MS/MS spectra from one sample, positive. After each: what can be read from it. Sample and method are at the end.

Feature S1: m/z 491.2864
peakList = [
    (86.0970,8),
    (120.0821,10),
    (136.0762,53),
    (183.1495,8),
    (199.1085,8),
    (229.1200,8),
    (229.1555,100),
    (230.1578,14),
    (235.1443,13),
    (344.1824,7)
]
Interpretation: C25H39N4O6+; most likely C25H38N4O6 as [M+H]+. No structure assigned. RT 2.6 min.
Peak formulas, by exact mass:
  86.0970: C5H12N+
  136.0762: C8H10NO+
  183.1495: C10H19N2O+
  199.1085: C9H15N2O3+
  229.1555: C11H21N2O3+
  235.1443: C13H19N2O2+
  344.1824: C15H26N3O6+
Structure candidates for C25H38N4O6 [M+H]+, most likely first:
  tyrosyl-l-valyl-l-prolyl-l-leucine, CC(C)CC(NC(=O)C1CCCN1C(=O)C(NC(=O)C(N)Cc1ccc(O)cc1)C(C)C)C(=O)O: 36%
  CCC(C)C(NC(=O)C1CCCN1C(=O)C(NC(=O)C(N)Cc1ccc(O)cc1)C(C)C)C(=O)O (in silico): 10%
  none of these: 54%

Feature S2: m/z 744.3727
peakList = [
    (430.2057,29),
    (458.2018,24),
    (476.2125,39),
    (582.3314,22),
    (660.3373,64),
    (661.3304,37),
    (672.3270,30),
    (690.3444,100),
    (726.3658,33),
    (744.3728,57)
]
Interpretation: Formula C36H50FN7O9 ([M+H]+), rings plus double bonds: 15. No structure assigned. RT 2.0 min.
Peak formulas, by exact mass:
  661.3304: C35H45N6O7+ (CH6FNO2 lost)
  690.3444: C36H45FN7O6+ (3 H2O lost)
  726.3658: C36H49FN7O8+ (H2O lost)
  744.3728: precursor

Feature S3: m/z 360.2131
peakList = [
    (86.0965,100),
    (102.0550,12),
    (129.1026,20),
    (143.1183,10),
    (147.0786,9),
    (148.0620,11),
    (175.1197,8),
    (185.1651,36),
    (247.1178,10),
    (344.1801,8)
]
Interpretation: C16H30N3O6+; most likely C16H29N3O6 as [M+H]+. No structure assigned. RT 1.5 min.
Peak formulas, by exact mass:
  86.0965: C5H12N+
  102.0550: C4H8NO2+
  129.1026: C6H13N2O+
  143.1183: C7H15N2O+
  185.1651: C10H21N2O+
  247.1178: C11H19O6+
  344.1801: C15H26N3O6+ (CH4 lost)
Structure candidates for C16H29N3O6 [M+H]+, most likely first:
  Leu-Val-Glu, CC(C)CC(N)C(=O)NC(C(=O)NC(CCC(=O)O)C(=O)O)C(C)C: 6%
  Ile-Val-Glu, CCC(C)C(N)C(=O)NC(C(=O)NC(CCC(=O)O)C(=O)O)C(C)C: 6%
  Val-Leu-Glu, CC(C)CC(NC(=O)C(N)C(C)C)C(=O)NC(CCC(=O)O)C(=O)O: 3%
  none of these: 85%

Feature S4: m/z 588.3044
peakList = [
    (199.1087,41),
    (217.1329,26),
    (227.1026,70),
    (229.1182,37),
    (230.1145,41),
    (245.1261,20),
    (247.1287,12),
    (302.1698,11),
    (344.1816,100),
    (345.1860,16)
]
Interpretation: C29H42N5O8+; most likely C29H41N5O8 as [M+H]+. No structure assigned. RT 2.7 min.
Peak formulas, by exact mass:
  199.1087: C9H15N2O3+
  217.1329: C13H17N2O+
  227.1026: C10H15N2O4+
  229.1182: C10H17N2O4+
  230.1145: C9H16N3O4+
  247.1287: C10H19N2O5+
  302.1698: C13H24N3O5+
  344.1816: C15H26N3O6+
Structure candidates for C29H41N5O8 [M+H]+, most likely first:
  CC(C)C(NC(=O)C(CCC(=O)O)NC(=O)C1CCCN1C(=O)C(Cc1ccccc1)NC(=O)C1CCCN1)C(=O)O (in silico): 18%
  CC(C)C(NC(=O)C(CCC(=O)O)NC(=O)C1CCCN1C(=O)C1CCCN1C(=O)C(N)Cc1ccccc1)C(=O)O (in silico): 3%
  none of these: 79%

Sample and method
Source: Clostridiales bacterium oral taxon 876
Instrument: maXis
Run details: strain: Clostridiales sp. F0540; time: 72 h anaerobic incubation; extract: methanol; material: bacterial culture; medium: reinforced clostridial medium with bile salts; method: polar C18 reverse phase, positive ESI, maXis Q-ToF
Dataset: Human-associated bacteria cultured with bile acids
